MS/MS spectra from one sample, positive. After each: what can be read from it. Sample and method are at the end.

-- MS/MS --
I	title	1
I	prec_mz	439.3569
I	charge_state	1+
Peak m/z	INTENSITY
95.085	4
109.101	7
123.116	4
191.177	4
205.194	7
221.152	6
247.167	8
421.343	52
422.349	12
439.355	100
The ion is C30H47O2+. Class: Prenol lipids. Retention time: 15.3 min.
Peaks: m/z 439.355 precursor; m/z 421.343 C30H45O+; m/z 247.167 C16H23O2+; m/z 221.152 C14H21O2+; m/z 205.194 C15H25+; m/z 123.116 C9H15+; m/z 109.101 C8H13+; m/z 95.085 C7H11+

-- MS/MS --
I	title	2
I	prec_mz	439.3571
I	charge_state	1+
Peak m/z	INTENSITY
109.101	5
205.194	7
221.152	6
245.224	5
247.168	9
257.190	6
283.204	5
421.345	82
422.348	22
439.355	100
The ion is C30H47O2+. Class: Prenol lipids. Retention time: 15.3 min.
Peaks: m/z 439.355 precursor; m/z 421.345 C30H45O+; m/z 283.204 C20H27O+; m/z 247.168 C16H23O2+; m/z 245.224 C18H29+; m/z 221.152 C14H21O2+; m/z 205.194 C15H25+; m/z 109.101 C8H13+

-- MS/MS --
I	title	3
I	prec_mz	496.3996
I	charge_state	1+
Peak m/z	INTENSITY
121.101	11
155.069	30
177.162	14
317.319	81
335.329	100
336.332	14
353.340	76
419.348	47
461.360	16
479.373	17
The ion is C29H54NO5+. Retention time: 15.3 min.
Peaks: m/z 479.373 C29H51O5+; m/z 461.360 C29H49O4+; m/z 419.348 C27H47O3+; m/z 353.340 C23H45O2+; m/z 335.329 C23H43O+; m/z 317.319 C23H41+; m/z 177.162 C13H21+; m/z 155.069 C8H11O3+

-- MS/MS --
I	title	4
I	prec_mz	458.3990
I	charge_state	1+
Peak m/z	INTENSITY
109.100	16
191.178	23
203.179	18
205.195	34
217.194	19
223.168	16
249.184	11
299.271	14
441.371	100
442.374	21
The ion is C30H52NO2+. Retention time: 15.4 min.
Peaks: m/z 441.371 C30H49O2+; m/z 299.271 C22H35+; m/z 249.184 C16H25O2+; m/z 223.168 C14H23O2+; m/z 217.194 C16H25+; m/z 203.179 C15H23+; m/z 191.178 C14H23+; m/z 109.100 C8H13+

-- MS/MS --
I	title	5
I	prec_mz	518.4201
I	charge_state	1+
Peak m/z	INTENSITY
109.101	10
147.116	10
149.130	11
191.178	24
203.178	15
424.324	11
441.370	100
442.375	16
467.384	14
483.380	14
Ion C32H56NO4+, likely [M+NH4]+ of C32H52O4; structure open. Class: Prenol lipids. Retention time: 15.4 min.
Peaks: m/z 483.380 C32H51O3+; m/z 441.370 C30H49O2+; m/z 203.178 C15H23+; m/z 191.178 C14H23+; m/z 147.116 C11H15+; m/z 109.101 C8H13+

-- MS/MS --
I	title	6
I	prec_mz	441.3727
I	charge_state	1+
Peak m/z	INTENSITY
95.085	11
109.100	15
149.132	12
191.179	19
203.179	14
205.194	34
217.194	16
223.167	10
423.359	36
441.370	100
The ion is C30H49O2+. Retention time: 15.4 min.
Peaks: m/z 441.370 precursor; m/z 423.359 C30H47O+; m/z 217.194 C16H25+; m/z 205.194 C15H25+; m/z 203.179 C15H23+; m/z 191.179 C14H23+; m/z 149.132 C11H17+; m/z 109.100 C8H13+; m/z 95.085 C7H11+

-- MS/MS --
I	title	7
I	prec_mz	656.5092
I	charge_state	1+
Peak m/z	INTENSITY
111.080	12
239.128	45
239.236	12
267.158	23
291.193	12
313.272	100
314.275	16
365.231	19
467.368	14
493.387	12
Ion C37H70NO8+, likely [M+NH4]+ of C37H66O8; structure open. Class: Fatty Acyls. Retention time: 15.5 min.
Peaks: m/z 493.387 C30H53O5+; m/z 313.272 C19H37O3+; m/z 291.193 C18H27O3+; m/z 267.158 C15H23O4+; m/z 239.236 C16H31O+; m/z 239.128 C13H19O4+; m/z 111.080 C7H11O+

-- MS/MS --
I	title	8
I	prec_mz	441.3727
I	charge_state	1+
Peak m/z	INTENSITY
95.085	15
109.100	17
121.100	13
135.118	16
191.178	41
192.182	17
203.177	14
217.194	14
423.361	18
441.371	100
The ion is C30H49O2+. Class: Prenol lipids. Retention time: 15.6 min.
Peaks: m/z 441.371 precursor; m/z 423.361 C30H47O+; m/z 217.194 C16H25+; m/z 191.178 C14H23+; m/z 109.100 C8H13+; m/z 95.085 C7H11+

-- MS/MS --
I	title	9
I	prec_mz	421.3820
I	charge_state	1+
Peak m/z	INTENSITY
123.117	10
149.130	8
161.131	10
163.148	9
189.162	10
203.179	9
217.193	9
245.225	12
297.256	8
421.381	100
The ion is C31H49+. Retention time: 15.6 min.
Peaks: m/z 421.381 precursor; m/z 297.256 C22H33+; m/z 245.225 C18H29+; m/z 203.179 C15H23+; m/z 189.162 C14H21+; m/z 163.148 C12H19+; m/z 123.117 C9H15+

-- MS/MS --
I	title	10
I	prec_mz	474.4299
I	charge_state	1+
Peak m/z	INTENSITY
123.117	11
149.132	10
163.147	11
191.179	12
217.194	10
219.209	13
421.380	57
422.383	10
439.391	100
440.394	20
Ion C31H56NO2+, likely [M+NH4]+ of C31H52O2; structure open. Retention time: 15.6 min.
Peaks: m/z 439.391 C31H51O+; m/z 421.380 C31H49+; m/z 219.209 C16H27+; m/z 217.194 C16H25+; m/z 191.179 C14H23+; m/z 163.147 C12H19+; m/z 149.132 C11H17+; m/z 123.117 C9H15+

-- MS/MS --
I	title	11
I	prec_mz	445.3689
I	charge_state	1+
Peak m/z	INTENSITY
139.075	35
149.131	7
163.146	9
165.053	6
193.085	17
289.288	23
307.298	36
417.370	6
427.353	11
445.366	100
The ion is C29H49O3+. Retention time: 15.6 min.
Peaks: m/z 445.366 precursor; m/z 427.353 C29H47O2+; m/z 417.370 C28H49O2+; m/z 307.298 C21H39O+; m/z 289.288 C21H37+; m/z 193.085 C11H13O3+; m/z 165.053 C9H9O3+; m/z 163.146 C12H19+; m/z 149.131 C11H17+; m/z 139.075 C8H11O2+

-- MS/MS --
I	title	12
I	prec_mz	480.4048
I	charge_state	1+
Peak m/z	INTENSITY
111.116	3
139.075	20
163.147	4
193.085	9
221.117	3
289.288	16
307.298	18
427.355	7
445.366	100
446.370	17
Ion C29H54NO4+, likely [M+NH4]+ of C29H50O4; structure open. Retention time: 15.6 min.
Peaks: m/z 445.366 C29H49O3+; m/z 427.355 C29H47O2+; m/z 307.298 C21H39O+; m/z 289.288 C21H37+; m/z 193.085 C11H13O3+; m/z 163.147 C12H19+; m/z 139.075 C8H11O2+

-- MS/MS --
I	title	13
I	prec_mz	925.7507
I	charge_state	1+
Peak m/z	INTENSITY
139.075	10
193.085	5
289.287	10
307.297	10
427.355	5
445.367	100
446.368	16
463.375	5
The ion is C58H101O8+. Retention time: 15.7 min.
Peaks: m/z 463.375 C29H51O4+; m/z 445.367 C29H49O3+; m/z 427.355 C29H47O2+; m/z 307.297 C21H39O+; m/z 289.287 C21H37+; m/z 193.085 C11H13O3+; m/z 139.075 C8H11O2+

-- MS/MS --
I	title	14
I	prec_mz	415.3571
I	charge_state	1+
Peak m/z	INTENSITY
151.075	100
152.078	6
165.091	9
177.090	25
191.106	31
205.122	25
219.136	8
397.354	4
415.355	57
The ion is C28H47O2+. Retention time: 15.7 min.
Peaks: m/z 415.355 precursor; m/z 219.136 C14H19O2+; m/z 205.122 C13H17O2+; m/z 191.106 C12H15O2+; m/z 177.090 C11H13O2+; m/z 165.091 C10H13O2+; m/z 151.075 C9H11O2+
Structure candidates for C28H46O2 [M+H]+, most likely first: CC(C)=CCCC(C)CCCC(C)CCCC1(C)CCc2cc(O)c(C)c(C)c2O1, p=0.15; CC(C)=CCCC(C)CCCC(C)CCCC1(C)CCc2c(C)c(O)cc(C)c2O1, p=0.07; other, p=0.78

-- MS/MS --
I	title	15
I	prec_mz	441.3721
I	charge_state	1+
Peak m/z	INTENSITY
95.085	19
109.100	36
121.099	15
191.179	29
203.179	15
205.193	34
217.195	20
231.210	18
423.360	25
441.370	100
The ion is C30H49O2+. Retention time: 15.7 min.
Peaks: m/z 441.370 precursor; m/z 423.360 C30H47O+; m/z 231.210 C17H27+; m/z 205.193 C15H25+; m/z 203.179 C15H23+; m/z 191.179 C14H23+; m/z 109.100 C8H13+; m/z 95.085 C7H11+

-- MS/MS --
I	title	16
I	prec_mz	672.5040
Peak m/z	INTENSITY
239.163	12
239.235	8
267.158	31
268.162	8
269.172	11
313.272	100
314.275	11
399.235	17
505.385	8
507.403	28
Not annotated. Retention time: 15.7 min.

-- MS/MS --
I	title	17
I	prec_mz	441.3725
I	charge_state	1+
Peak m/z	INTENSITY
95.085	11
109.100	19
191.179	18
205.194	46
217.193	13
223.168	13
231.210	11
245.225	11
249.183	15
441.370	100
The ion is C30H49O2+. Retention time: 15.8 min.
Peaks: m/z 441.370 precursor; m/z 249.183 C16H25O2+; m/z 245.225 C18H29+; m/z 231.210 C17H27+; m/z 223.168 C14H23O2+; m/z 217.193 C16H25+; m/z 205.194 C15H25+; m/z 191.179 C14H23+; m/z 109.100 C8H13+; m/z 95.085 C7H11+

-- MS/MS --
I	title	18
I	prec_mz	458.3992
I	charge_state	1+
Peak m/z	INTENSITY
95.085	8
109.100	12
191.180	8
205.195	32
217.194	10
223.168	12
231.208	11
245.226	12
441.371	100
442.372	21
The ion is C30H52NO2+. Retention time: 15.8 min.
Peaks: m/z 441.371 C30H49O2+; m/z 223.168 C14H23O2+; m/z 217.194 C16H25+; m/z 205.195 C15H25+; m/z 109.100 C8H13+; m/z 95.085 C7H11+

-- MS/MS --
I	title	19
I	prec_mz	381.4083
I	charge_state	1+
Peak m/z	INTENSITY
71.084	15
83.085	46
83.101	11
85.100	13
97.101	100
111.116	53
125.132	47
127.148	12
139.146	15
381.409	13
The ion is C26H53O+. Another ion of the same compound would help confirm this. Retention time: 15.9 min.
Peaks: m/z 381.409 precursor; m/z 127.148 C9H19+; m/z 125.132 C9H17+; m/z 111.116 C8H15+; m/z 97.101 C7H13+; m/z 85.100 C6H13+; m/z 83.085 C6H11+; m/z 71.084 C5H11+

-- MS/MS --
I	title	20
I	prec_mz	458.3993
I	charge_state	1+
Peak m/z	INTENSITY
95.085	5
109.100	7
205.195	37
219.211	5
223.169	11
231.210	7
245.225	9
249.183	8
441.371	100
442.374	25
The ion is C30H52NO2+. Retention time: 16.0 min.
Peaks: m/z 441.371 C30H49O2+; m/z 249.183 C16H25O2+; m/z 245.225 C18H29+; m/z 231.210 C17H27+; m/z 223.169 C14H23O2+; m/z 219.211 C16H27+; m/z 205.195 C15H25+; m/z 109.100 C8H13+; m/z 95.085 C7H11+

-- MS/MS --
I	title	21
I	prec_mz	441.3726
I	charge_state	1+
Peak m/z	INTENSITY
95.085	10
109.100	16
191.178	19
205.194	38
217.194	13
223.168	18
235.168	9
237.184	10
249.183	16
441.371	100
The ion is C30H49O2+. Retention time: 16.0 min.
Peaks: m/z 441.371 precursor; m/z 249.183 C16H25O2+; m/z 237.184 C15H25O2+; m/z 235.168 C15H23O2+; m/z 223.168 C14H23O2+; m/z 217.194 C16H25+; m/z 205.194 C15H25+; m/z 191.178 C14H23+; m/z 109.100 C8H13+; m/z 95.085 C7H11+

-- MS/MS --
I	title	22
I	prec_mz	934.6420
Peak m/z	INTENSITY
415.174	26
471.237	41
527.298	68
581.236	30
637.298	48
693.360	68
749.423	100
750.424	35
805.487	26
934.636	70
Unassigned. Retention time: 16.0 min.

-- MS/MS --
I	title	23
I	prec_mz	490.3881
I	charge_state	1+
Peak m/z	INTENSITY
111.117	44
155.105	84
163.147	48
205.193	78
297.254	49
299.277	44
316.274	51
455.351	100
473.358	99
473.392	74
Ion C30H52NO4+, likely [M+NH4]+ of C30H48O4; structure open. Retention time: 16.0 min.
Peaks: m/z 473.358 C30H49O4+; m/z 455.351 C30H47O3+; m/z 316.274 C22H36O+•; m/z 163.147 C12H19+; m/z 155.105 C9H15O2+; m/z 111.117 C8H15+
Structure candidates for C30H48O4 [M+NH4]+, most likely first: Salaspermic acid, CC1C2(O)CCC3C4(C)CCC5(C)C6CC(C)(C(=O)O)CCC6(C)CCC5(C)C4CCC13CO2, p=0.19; Wilfolic acid C, CC1C(=O)C(O)CC2C1(C)CCC1C2(C)CCC2(C)C3CC(C)(C(=O)O)CCC3(C)CCC12C, p=0.16; other, p=0.65

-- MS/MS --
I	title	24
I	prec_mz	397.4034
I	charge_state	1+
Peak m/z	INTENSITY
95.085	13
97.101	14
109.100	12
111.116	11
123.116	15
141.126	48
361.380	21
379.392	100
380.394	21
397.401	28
The ion is C26H53O2+. Class: Fatty Acyls. Retention time: 16.1 min.
Peaks: m/z 397.401 precursor; m/z 379.392 C26H51O+; m/z 361.380 C26H49+; m/z 141.126 C9H17O+; m/z 123.116 C9H15+; m/z 111.116 C8H15+; m/z 109.100 C8H13+; m/z 97.101 C7H13+; m/z 95.085 C7H11+

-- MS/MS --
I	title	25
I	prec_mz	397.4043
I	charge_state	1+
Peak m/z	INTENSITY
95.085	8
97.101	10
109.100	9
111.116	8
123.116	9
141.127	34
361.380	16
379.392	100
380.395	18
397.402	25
The ion is C26H53O2+. Class: Fatty Acyls. Retention time: 16.1 min.
Peaks: m/z 397.402 precursor; m/z 379.392 C26H51O+; m/z 361.380 C26H49+; m/z 141.127 C9H17O+; m/z 123.116 C9H15+; m/z 111.116 C8H15+; m/z 109.100 C8H13+; m/z 97.101 C7H13+; m/z 95.085 C7H11+

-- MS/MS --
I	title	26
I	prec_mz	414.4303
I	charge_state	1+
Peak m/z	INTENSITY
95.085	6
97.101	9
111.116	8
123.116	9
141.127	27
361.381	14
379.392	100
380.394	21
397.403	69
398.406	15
Ion C26H56NO2+, likely [M+NH4]+ of C26H52O2; structure open. Class: Fatty Acyls. Retention time: 16.1 min.
Peaks: m/z 397.403 C26H53O2+; m/z 379.392 C26H51O+; m/z 361.381 C26H49+; m/z 141.127 C9H17O+; m/z 123.116 C9H15+; m/z 111.116 C8H15+; m/z 97.101 C7H13+; m/z 95.085 C7H11+

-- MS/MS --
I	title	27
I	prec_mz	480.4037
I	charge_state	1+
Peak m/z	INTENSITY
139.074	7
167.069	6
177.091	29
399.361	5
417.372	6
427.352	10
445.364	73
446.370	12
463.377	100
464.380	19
The ion is C29H54NO4+. Retention time: 16.2 min.
Peaks: m/z 463.377 C29H51O4+; m/z 445.364 C29H49O3+; m/z 417.372 C28H49O2+; m/z 399.361 C28H47O+; m/z 177.091 C11H13O2+; m/z 167.069 C9H11O3+; m/z 139.074 C8H11O2+

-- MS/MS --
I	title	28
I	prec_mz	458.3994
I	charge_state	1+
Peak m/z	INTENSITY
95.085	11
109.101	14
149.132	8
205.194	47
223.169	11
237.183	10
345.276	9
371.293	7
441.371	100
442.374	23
The ion is C30H52NO2+. Retention time: 16.2 min.
Peaks: m/z 441.371 C30H49O2+; m/z 371.293 C25H39O2+; m/z 345.276 C23H37O2+; m/z 237.183 C15H25O2+; m/z 223.169 C14H23O2+; m/z 205.194 C15H25+; m/z 149.132 C11H17+; m/z 109.101 C8H13+; m/z 95.085 C7H11+

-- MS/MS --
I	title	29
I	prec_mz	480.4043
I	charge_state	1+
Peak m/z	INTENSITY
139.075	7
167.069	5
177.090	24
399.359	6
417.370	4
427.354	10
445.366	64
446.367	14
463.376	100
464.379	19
The ion is C29H54NO4+. Retention time: 16.2 min.
Peaks: m/z 463.376 C29H51O4+; m/z 445.366 C29H49O3+; m/z 427.354 C29H47O2+; m/z 417.370 C28H49O2+; m/z 399.359 C28H47O+; m/z 177.090 C11H13O2+; m/z 167.069 C9H11O3+; m/z 139.075 C8H11O2+

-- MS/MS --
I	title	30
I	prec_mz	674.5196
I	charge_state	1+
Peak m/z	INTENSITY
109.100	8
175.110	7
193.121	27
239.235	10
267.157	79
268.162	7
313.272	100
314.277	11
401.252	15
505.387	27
Ion C37H72NO9+, likely [M+NH4]+ of C37H68O9; structure open. Retention time: 16.2 min.
Peaks: m/z 401.252 C21H37O7+; m/z 313.272 C19H37O3+; m/z 267.157 C15H23O4+; m/z 239.235 C16H31O+; m/z 193.121 C12H17O2+; m/z 175.110 C12H15O+; m/z 109.100 C8H13+

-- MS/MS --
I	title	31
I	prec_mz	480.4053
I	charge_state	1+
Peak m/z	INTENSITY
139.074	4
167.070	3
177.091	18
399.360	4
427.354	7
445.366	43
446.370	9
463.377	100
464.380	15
Ion C29H54NO4+, likely [M+NH4]+ of C29H50O4; structure open. Retention time: 16.2 min.
Peaks: m/z 463.377 C29H51O4+; m/z 445.366 C29H49O3+; m/z 427.354 C29H47O2+; m/z 177.091 C11H13O2+; m/z 139.074 C8H11O2+
Structure candidates for C29H50O4 [M+NH4]+, most likely first: CC1=C(CCC(C)(O)CCCC(C)CCCC(C)CCCC(C)C)C(=O)C2(C)OC2(C)C1=O, p=0.16; Alpha-Tocospiro A, CC(=O)C1(O)C(C)=C(C)C(=O)C12CCC(C)(CCCC(C)CCCC(C)CCCC(C)C)O2, p=0.15; CC1=C(C)C(=O)C2(CCC(C)(O)CCCC(C)CCCC(C)CCCC(C)C)OC2(C)C1=O, p=0.10; CC1=C2CCC(C)(CCCC(C)CCCC(C)CCCC(C)C)OC23OC3(C)C(C)(O)C1=O, p=0.07; CC(=O)C12OC(C)(CCCC(C)CCCC(C)CCCC(C)C)CCC1(O)C(=O)C(C)=C2C, p=0.05; other, p=0.47

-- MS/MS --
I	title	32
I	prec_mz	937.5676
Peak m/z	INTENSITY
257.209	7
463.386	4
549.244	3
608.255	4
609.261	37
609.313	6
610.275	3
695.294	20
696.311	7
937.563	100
Unknown. Retention time: 16.3 min.

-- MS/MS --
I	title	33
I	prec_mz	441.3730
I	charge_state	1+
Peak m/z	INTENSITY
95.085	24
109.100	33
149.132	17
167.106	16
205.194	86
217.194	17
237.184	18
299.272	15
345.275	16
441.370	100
The ion is C30H49O2+. Retention time: 16.3 min.
Peaks: m/z 441.370 precursor; m/z 299.272 C22H35+; m/z 237.184 C15H25O2+; m/z 217.194 C16H25+; m/z 205.194 C15H25+; m/z 167.106 C10H15O2+; m/z 149.132 C11H17+; m/z 109.100 C8H13+; m/z 95.085 C7H11+

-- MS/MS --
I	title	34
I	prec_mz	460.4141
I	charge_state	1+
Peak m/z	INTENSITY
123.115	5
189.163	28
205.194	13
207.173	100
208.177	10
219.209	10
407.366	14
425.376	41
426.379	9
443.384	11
Ion C30H54NO2+, likely [M+NH4]+ of C30H50O2; structure open. Retention time: 16.4 min.
Peaks: m/z 443.384 C30H51O2+; m/z 425.376 C30H49O+; m/z 407.366 C30H47+; m/z 219.209 C16H27+; m/z 207.173 C14H23O+; m/z 205.194 C15H25+; m/z 189.163 C14H21+; m/z 123.115 C9H15+

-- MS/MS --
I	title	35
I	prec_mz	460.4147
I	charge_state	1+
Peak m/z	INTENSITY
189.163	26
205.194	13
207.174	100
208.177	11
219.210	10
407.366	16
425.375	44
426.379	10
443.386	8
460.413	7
Ion C30H54NO2+, likely [M+NH4]+ of C30H50O2; structure open. Retention time: 16.4 min.
Peaks: m/z 460.413 precursor; m/z 443.386 C30H51O2+; m/z 425.375 C30H49O+; m/z 407.366 C30H47+; m/z 219.210 C16H27+; m/z 207.174 C14H23O+; m/z 205.194 C15H25+; m/z 189.163 C14H21+

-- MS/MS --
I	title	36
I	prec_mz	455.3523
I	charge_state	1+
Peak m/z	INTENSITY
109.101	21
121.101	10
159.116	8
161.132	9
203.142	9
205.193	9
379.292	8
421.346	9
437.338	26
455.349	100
The ion is C30H47O3+. Retention time: 16.6 min.
Peaks: m/z 455.349 precursor; m/z 437.338 C30H45O2+; m/z 205.193 C15H25+; m/z 203.142 C14H19O+; m/z 159.116 C12H15+; m/z 109.101 C8H13+

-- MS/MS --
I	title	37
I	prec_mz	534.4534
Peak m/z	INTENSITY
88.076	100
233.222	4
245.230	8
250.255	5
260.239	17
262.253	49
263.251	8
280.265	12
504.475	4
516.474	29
Unassigned. Retention time: 16.6 min.

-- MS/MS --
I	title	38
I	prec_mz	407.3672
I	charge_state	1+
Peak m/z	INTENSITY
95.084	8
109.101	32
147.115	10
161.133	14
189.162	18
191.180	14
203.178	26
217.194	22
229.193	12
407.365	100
The ion is C30H47+. Retention time: 16.7 min.
Peaks: m/z 407.365 precursor; m/z 229.193 C17H25+; m/z 217.194 C16H25+; m/z 203.178 C15H23+; m/z 189.162 C14H21+; m/z 109.101 C8H13+
Structure candidates for C30H50O2 [M+H-2H2O]+, most likely first: Betulin, C=C(C)C1CCC2(CO)CCC3(C)C(CCC4C5(C)CCC(O)C(C)(C)C5CCC43C)C12, p=0.13; other, p=0.87

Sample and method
Source: Euphorbia amygdaloides
MS platform: Maxis II q-TOF
Preparation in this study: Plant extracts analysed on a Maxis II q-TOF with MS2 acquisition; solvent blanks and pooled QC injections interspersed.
Data set: Various plant parts
